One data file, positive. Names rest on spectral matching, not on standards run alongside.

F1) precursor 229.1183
84.0449 [653] C4H6NO+
85.0481 [31]
86.0968 [72] C5H12N+
116.0708 [90] C5H10NO2+
118.0864 [596] C5H12NO2+
119.0899 [38]
138.0913 [85] C8H12NO+ (C2H5NO3 lost)
155.1177 [83] C8H15N2O+ (C2H2O3 lost)
183.1127 [999] C9H15N2O2+ (CH2O2 lost)
184.1161 [129]
229.1183 [130] C10H17N2O4+ (precursor)
Annotation?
Pyroglutamylvaline, C10H16N2O4, [M+H]+, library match (level 2). SMILES CC(C)C(NC(=O)C1CCC(=O)N1)C(=O)O. Compound class: Organic acids and derivatives > Carboxylic acids and derivatives. It comes off at 1.0 min.

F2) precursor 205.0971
118.0652 [81] C8H8N+ (C3H5NO2 lost)
132.0807 [42] C9H10N+ (C2H3NO2 lost)
144.0807 [118] C10H10N+ (CH3NO2 lost)
146.0598 [693] C9H8NO+ (C2H5NO lost)
147.0633 [78]
159.0914 [77] C10H11N2+ (CH2O2 lost)
170.0598 [40] C11H8NO+ (H2O + NH3 lost)
188.0703 [999] C11H10NO2+ (NH3 lost)
189.0737 [150]
Which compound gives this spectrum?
Putatively Tryptophan (C11H12N2O2, [M+H]+): NC(Cc1c[nH]c2ccccc12)C(=O)O Ambiguous: O=C(O)CNCc1c[nH]c2ccccc12 fits too. Class: Organoheterocyclic compounds > Indoles and derivatives. It comes off at 0.9 min.

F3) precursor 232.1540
86.0969 [999] C5H12N+
87.1002 [122]
132.1020 [135] C6H14NO2+
185.1675 [72]
199.0986 [31]
215.0395 [65]
What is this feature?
Ion formula C11H22NO4+; adduct and structure open. Class: Carboxylic acids and derivatives. Estimated probability 1.00. It comes off at 1.0 min.

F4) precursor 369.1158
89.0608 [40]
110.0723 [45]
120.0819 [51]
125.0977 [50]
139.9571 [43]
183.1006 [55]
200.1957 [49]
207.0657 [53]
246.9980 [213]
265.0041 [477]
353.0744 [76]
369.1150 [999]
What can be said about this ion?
Unknown. It comes off at 0.9 min.

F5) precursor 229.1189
84.0448 [643] C4H6NO+
85.0481 [35]
86.0969 [230] C5H12N+
116.0707 [153] C5H10NO2+
118.0863 [612] C5H12NO2+
119.0902 [33]
138.0911 [87] C8H12NO+ (C2H5NO3 lost)
155.1177 [66] C8H15N2O+ (C2H2O3 lost)
167.0700 [102]
183.1126 [999] C9H15N2O2+ (CH2O2 lost)
184.1161 [130]
211.1091 [30]
229.1188 [144] C10H17N2O4+ (precursor)
What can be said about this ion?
C10H16N2O4, [M+H]+: Pyroglutamylvaline or an isomer (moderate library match). CC(C)C(NC(=O)C1CCC(=O)N1)C(=O)O. It comes off at 0.9 min.

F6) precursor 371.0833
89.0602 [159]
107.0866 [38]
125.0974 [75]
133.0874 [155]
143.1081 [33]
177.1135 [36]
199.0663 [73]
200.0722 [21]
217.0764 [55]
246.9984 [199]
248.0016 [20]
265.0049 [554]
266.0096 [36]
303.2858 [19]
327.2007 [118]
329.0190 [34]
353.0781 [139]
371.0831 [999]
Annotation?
Not annotated. It comes off at 0.9 min.

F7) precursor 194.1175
89.0602 [163]
93.0711 [50]
105.0711 [60]
107.0495 [108] C7H7O+ (C4H9NO lost)
107.0869 [55]
109.9589 [76]
133.0873 [57]
135.0439 [503] C8H7O2+ (C3H9N lost)
135.0804 [107] C9H11O+ (C2H5NO lost)
136.0487 [50]
138.0674 [50] C8H10O2+•
149.0962 [81] C10H13O+ (CH3NO lost)
151.0409 [62]
170.9728 [107]
172.9544 [57]
177.0929 [56]
183.0331 [50]
194.1173 [999] C11H16NO2+ (precursor)
Identity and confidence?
Ion formula C11H16NO2+; adduct and structure open. Estimated probability 1.00. It comes off at 1.2 min.

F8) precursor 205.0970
118.0651 [81] C8H8N+ (C3H5NO2 lost)
132.0806 [45] C9H10N+ (C2H3NO2 lost)
144.0806 [123] C10H10N+ (CH3NO2 lost)
146.0598 [721] C9H8NO+ (C2H5NO lost)
147.0632 [85]
159.0914 [83] C10H11N2+ (CH2O2 lost)
170.0596 [42] C11H8NO+ (H2O + NH3 lost)
188.0702 [999] C11H10NO2+ (NH3 lost)
189.0736 [154]
What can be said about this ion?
C11H12N2O2, seen as [M+H]+. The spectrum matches Tryptophan, NC(Cc1c[nH]c2ccccc12)C(=O)O (MSI level 2). Ambiguous: O=C(O)CNCc1c[nH]c2ccccc12 fits too. Compound class: Organoheterocyclic compounds > Indoles and derivatives. It comes off at 1.1 min.

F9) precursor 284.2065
89.0601 [829] C4H9O2+
133.0859 [651] C6H13O3+
134.0910 [82]
177.1143 [140]
179.9892 [115]
197.9989 [46]
239.1264 [46]
239.1487 [999] C10H23O6+ (C2H7N lost)
240.1569 [122]
240.2355 [80]
253.0891 [120]
261.0003 [154]
261.9591 [197]
262.9670 [304]
267.9747 [71]
279.0109 [310]
279.9695 [360]
280.9810 [114]
Identity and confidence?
Likely formula C12H26O6 ([M+NH4]+, ion C12H30NO6+). Class: Organooxygen compounds. Estimated probability 0.91. It comes off at 1.1 min.

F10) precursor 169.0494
79.0548 [113] C6H7+ (C2H2O4 lost)
81.0341 [104] C5H5O+ (C3H4O3 lost)
81.0704 [223] C6H9+ (C2O4 lost)
89.0714 [119]
95.0496 [119] C6H7O+ (C2H2O3 lost)
95.0859 [245]
105.0702 [122]
107.0857 [126]
109.0286 [371] C6H5O2+ (C2H4O2 lost)
109.0650 [456]
111.0442 [284] C6H7O2+ (C2H2O2 lost)
123.0805 [446]
125.0598 [173] C7H9O2+ (CO2 lost)
126.0312 [195] C6H6O3+•
133.0648 [117]
141.0545 [999] C7H9O3+ (CO lost)
151.0751 [260]
169.0493 [622] C8H9O4+ (precursor)
What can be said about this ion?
Ion formula C8H9O4+; adduct and structure open. Estimated probability 1.00. It comes off at 1.2 min.

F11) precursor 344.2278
86.0975 [43]
87.0450 [40] C4H7O2+
89.0602 [999] C4H9O2+
90.0644 [37]
105.0342 [59] C7H5O+
133.0859 [706] C6H13O3+
136.0756 [207]
165.0562 [83]
177.1120 [188] C8H17O4+
193.0516 [42]
265.0084 [40]
321.0339 [33]
327.2011 [389] C14H31O8+ (NH3 lost)
328.2077 [41]
What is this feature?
Ion formula C14H34NO8+; adduct and structure open. Class: Organooxygen compounds. Estimated probability 1.00. It comes off at 1.1 min.

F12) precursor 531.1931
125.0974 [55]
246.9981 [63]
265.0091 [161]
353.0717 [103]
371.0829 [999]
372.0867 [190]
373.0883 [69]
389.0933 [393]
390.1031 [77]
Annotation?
Not annotated. It comes off at 1.0 min.

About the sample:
Listed for the study as a whole: Homo sapiens, environmental samples
Mass spectrometer: Orbitrap (Q-Exactive)
Study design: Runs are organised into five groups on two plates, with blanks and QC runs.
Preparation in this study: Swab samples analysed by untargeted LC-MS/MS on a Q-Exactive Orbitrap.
Run details: material: swab
